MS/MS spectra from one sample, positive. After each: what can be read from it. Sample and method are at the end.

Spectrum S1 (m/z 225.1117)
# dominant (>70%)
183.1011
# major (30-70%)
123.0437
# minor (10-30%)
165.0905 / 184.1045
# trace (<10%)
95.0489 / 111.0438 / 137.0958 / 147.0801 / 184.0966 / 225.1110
Ion C12H17O4+, likely [M+H]+ of C12H16O4; structure open. Retention 373 s.
Peak assignments: 95.0489 C6H7O+; 111.0438 C6H7O2+; 123.0437 C7H7O2+; 137.0958 C9H13O+ loss of C3H4O3; 147.0801 C10H11O+ loss of C2H6O3; 165.0905 C10H13O2+ loss of C2H4O2; 183.1011 C10H15O3+ loss of C2H2O; 225.1110 C12H17O4+ precursor

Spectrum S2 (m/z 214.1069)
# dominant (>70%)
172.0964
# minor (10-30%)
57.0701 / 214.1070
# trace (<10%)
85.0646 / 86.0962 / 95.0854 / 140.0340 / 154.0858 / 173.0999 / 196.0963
Composition C10H16NO4+; not identified further. Retention 380 s.
Peak assignments: 57.0701 C4H9+; 85.0646 C5H9O+; 86.0962 C5H12N+; 172.0964 C8H14NO3+ loss of C2H2O; 196.0963 C10H14NO3+ loss of H2O; 214.1070 C10H16NO4+ precursor

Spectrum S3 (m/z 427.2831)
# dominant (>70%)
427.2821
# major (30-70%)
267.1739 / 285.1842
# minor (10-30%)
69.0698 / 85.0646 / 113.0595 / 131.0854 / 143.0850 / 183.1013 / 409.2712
Composition C27H39O4+; not identified further. Retention 370 s.
Peak assignments: 69.0698 C5H9+; 85.0646 C5H9O+; 113.0595 C6H9O2+; 131.0854 C10H11+; 143.0850 C11H11+; 183.1013 C10H15O3+; 267.1739 C19H23O+; 285.1842 C19H25O2+; 427.2821 C27H39O4+ precursor

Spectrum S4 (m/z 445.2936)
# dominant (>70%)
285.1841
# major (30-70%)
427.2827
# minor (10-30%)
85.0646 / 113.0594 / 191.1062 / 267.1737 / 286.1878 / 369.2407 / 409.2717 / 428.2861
Composition C27H41O5+; not identified further. Retention 370 s.
Peak assignments: 85.0646 C5H9O+; 113.0594 C6H9O2+; 191.1062 C12H15O2+; 267.1737 C19H23O+; 285.1841 C19H25O2+; 369.2407 C24H33O3+ loss of C3H8O2; 409.2717 C27H37O3+ loss of 2 H2O; 427.2827 C27H39O4+ loss of H2O

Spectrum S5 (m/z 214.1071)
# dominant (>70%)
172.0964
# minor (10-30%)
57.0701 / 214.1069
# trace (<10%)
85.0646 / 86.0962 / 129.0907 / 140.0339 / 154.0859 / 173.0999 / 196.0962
Composition C10H16NO4+; not identified further. Retention 369 s.
Peak assignments: 57.0701 C4H9+; 85.0646 C5H9O+; 86.0962 C5H12N+; 172.0964 C8H14NO3+ loss of C2H2O; 196.0962 C10H14NO3+ loss of H2O; 214.1069 C10H16NO4+ precursor

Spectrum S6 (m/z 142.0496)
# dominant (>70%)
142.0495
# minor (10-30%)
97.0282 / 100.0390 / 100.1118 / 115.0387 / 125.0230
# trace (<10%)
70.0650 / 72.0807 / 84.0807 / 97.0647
Composition C6H8NO3+; not identified further. Retention 373 s.
Peak assignments: 70.0650 C4H8N+ loss of C2O3; 97.0282 C5H5O2+ loss of CH3NO; 100.0390 C4H6NO2+ loss of C2H2O; 115.0387 C5H7O3+ loss of HCN; 125.0230 C6H5O3+ loss of NH3; 142.0495 C6H8NO3+ precursor

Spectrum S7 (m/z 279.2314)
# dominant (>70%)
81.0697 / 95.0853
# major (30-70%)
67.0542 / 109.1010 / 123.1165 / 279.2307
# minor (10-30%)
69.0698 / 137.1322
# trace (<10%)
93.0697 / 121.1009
Composition C18H31O2+; not identified further. Likely class: Fatty Acyls. Retention 379 s.
Peak assignments: 67.0542 C5H7+; 69.0698 C5H9+; 81.0697 C6H9+; 93.0697 C7H9+; 95.0853 C7H11+; 109.1010 C8H13+; 121.1009 C9H13+; 123.1165 C9H15+; 137.1322 C10H17+; 279.2307 C18H31O2+ precursor

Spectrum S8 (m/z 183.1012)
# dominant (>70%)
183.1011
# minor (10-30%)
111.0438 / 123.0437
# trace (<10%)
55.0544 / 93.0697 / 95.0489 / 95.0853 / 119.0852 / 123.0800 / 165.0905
Composition C10H15O3+; not identified further. Retention 364 s.
Peak assignments: 55.0544 C4H7+; 93.0697 C7H9+ loss of C3H6O3; 95.0489 C6H7O+ loss of C4H8O2; 95.0853 C7H11+ loss of C3H4O3; 111.0438 C6H7O2+ loss of C4H8O; 119.0852 C9H11+ loss of CH2O2 + H2O; 123.0437 C7H7O2+ loss of C3H8O; 123.0800 C8H11O+ loss of C2H4O2; 165.0905 C10H13O2+ loss of H2O; 183.1011 C10H15O3+ precursor

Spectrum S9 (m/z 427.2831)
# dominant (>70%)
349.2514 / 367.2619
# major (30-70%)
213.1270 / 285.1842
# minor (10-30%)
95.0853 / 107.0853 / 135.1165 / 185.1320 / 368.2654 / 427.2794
Composition C27H39O4+; not identified further. Retention 381 s.
Peak assignments: 95.0853 C7H11+; 107.0853 C8H11+; 135.1165 C10H15+; 185.1320 C14H17+; 213.1270 C15H17O+; 285.1842 C19H25O2+; 349.2514 C25H33O+ loss of C2H6O3; 367.2619 C25H35O2+ loss of C2H4O2; 427.2794 C27H39O4+ precursor

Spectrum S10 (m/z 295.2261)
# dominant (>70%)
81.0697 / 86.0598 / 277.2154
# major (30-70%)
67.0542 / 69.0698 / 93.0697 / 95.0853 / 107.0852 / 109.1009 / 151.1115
Composition C18H31O3+; not identified further. Retention 372 s.
Peak assignments: 67.0542 C5H7+; 69.0698 C5H9+; 81.0697 C6H9+; 93.0697 C7H9+; 95.0853 C7H11+; 107.0852 C8H11+; 109.1009 C8H13+; 151.1115 C10H15O+; 277.2154 C18H29O2+ loss of H2O

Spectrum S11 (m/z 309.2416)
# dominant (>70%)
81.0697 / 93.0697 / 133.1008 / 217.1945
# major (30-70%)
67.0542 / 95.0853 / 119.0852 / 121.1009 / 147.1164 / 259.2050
Composition C19H33O3+; not identified further. Retention 365 s.
Peak assignments: 67.0542 C5H7+; 81.0697 C6H9+; 93.0697 C7H9+; 95.0853 C7H11+; 119.0852 C9H11+; 121.1009 C9H13+; 133.1008 C10H13+; 147.1164 C11H15+; 217.1945 C16H25+ loss of C3H8O3; 259.2050 C18H27O+ loss of CH6O2

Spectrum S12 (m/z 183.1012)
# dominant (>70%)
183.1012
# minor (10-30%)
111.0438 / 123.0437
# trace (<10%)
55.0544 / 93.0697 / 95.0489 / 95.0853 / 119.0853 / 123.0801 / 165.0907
Composition C10H15O3+; not identified further. Retention 375 s.
Peak assignments: 55.0544 C4H7+; 93.0697 C7H9+ loss of C3H6O3; 95.0489 C6H7O+ loss of C4H8O2; 95.0853 C7H11+ loss of C3H4O3; 111.0438 C6H7O2+ loss of C4H8O; 119.0853 C9H11+ loss of CH2O2 + H2O; 123.0437 C7H7O2+ loss of C3H8O; 123.0801 C8H11O+ loss of C2H4O2; 165.0907 C10H13O2+ loss of H2O; 183.1012 C10H15O3+ precursor

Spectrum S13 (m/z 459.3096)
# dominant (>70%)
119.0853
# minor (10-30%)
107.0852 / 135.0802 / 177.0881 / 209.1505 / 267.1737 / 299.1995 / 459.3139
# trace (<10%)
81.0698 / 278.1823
Composition C28H43O5+; not identified further. Retention 378 s.
Peak assignments: 81.0698 C6H9+; 107.0852 C8H11+; 119.0853 C9H11+; 135.0802 C9H11O+; 267.1737 C19H23O+; 299.1995 C20H27O2+; 459.3139 C28H43O5+ precursor

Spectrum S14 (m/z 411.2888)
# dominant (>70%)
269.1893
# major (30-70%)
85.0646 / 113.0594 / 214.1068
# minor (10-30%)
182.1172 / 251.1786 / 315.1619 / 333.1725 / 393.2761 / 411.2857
Composition C27H39O3+; not identified further. Retention 368 s.
Peak assignments: 85.0646 C5H9O+; 113.0594 C6H9O2+; 251.1786 C19H23+; 269.1893 C19H25O+; 411.2857 C27H39O3+ precursor

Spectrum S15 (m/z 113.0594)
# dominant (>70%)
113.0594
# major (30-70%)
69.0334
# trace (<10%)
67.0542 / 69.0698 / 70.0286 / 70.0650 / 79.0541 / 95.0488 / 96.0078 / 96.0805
Composition C6H9O2+; not identified further. Possibly formed in the source. Retention 372 s.
Peak assignments: 67.0542 C5H7+ loss of CH2O2; 69.0334 C4H5O+ loss of C2H4O; 69.0698 C5H9+ loss of CO2; 113.0594 C6H9O2+ precursor

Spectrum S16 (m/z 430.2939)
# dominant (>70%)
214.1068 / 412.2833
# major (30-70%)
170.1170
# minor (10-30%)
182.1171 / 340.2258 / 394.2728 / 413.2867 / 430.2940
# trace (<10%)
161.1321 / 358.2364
[M+H]+ of C26H39NO4; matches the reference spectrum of CCC(C)c1c(O)c(C(=O)C2C3C(C)CC(C)CC3C=CC2C2(C)OC2C)c(O)n1C. Retention 374 s.
Peak assignments: 161.1321 C12H17+; 170.1170 C9H16NO2+ (*c1c(O)c(C(C)CC)n(C)c1O); 182.1171 C10H16NO2+; 214.1068 C10H16NO4+; 340.2258 C22H30NO2+ loss of C4H10O2; 358.2364 C22H32NO3+ (*C1C=CC2CC(C)CC(C)C2C1C(=O)c1c(O)c(C(C)CC)n(C)c1O); 394.2728 C26H36NO2+ loss of 2 H2O; 412.2833 C26H38NO3+ loss of H2O; 430.2940 C26H40NO4+ precursor

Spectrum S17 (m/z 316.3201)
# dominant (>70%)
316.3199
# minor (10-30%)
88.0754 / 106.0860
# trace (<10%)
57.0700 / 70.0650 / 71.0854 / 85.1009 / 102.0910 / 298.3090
Composition C19H42NO2+; not identified further. Retention 374 s.
Peak assignments: 57.0700 C4H9+; 71.0854 C5H11+; 85.1009 C6H13+; 298.3090 C19H40NO+ loss of H2O; 316.3199 C19H42NO2+ precursor

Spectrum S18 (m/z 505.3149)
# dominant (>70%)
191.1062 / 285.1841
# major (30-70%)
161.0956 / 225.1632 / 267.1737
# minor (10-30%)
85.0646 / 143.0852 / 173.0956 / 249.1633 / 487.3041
Composition C29H45O7+; not identified further. Retention 368 s.
Peak assignments: 85.0646 C5H9O+; 143.0852 C11H11+; 161.0956 C11H13O+; 173.0956 C12H13O+; 191.1062 C12H15O2+; 225.1632 C17H21+; 249.1633 C19H21+; 267.1737 C19H23O+; 285.1841 C19H25O2+; 487.3041 C29H43O6+ loss of H2O

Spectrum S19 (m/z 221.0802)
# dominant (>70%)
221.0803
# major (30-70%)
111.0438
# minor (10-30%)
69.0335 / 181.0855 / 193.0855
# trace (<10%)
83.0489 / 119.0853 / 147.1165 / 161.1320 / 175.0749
Composition C12H13O4+; not identified further. Retention 370 s.
Peak assignments: 69.0335 C4H5O+; 83.0489 C5H7O+; 111.0438 C6H7O2+; 119.0853 C9H11+; 175.0749 C11H11O2+ loss of CH2O2; 193.0855 C11H13O3+ loss of CO; 221.0803 C12H13O4+ precursor

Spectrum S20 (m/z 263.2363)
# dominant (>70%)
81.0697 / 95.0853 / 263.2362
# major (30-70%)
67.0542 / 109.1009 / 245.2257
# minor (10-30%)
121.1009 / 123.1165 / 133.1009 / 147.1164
Composition C18H31O+; not identified further. Retention 364 s.
Peak assignments: 67.0542 C5H7+; 81.0697 C6H9+; 95.0853 C7H11+; 109.1009 C8H13+; 121.1009 C9H13+; 123.1165 C9H15+; 133.1009 C10H13+; 147.1164 C11H15+; 245.2257 C18H29+ loss of H2O; 263.2362 C18H31O+ precursor

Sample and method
Source: Alternaria
Acquired on: Q Exactive
Material: fungal culture extract
Extract: ethyl acetate
Time: 3 weeks
Method: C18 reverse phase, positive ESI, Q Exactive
Project: Chemical and Genetic Fungal Diversity
Repository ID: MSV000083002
